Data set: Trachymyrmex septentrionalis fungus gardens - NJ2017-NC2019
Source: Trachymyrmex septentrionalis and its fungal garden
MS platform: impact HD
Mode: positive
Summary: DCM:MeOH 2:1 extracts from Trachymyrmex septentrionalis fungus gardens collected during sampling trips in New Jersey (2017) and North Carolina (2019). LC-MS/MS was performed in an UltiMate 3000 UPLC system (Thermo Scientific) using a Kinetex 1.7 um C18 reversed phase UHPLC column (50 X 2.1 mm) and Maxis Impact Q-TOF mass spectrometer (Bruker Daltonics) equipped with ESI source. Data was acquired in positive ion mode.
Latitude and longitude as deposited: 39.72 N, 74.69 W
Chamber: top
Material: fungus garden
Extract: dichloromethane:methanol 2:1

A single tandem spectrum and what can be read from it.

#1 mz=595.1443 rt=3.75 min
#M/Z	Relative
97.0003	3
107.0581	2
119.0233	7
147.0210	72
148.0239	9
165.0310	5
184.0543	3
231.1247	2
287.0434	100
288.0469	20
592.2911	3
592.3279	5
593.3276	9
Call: Formula only (level 4): C24H22ClF3N8O5, [M+H]+.
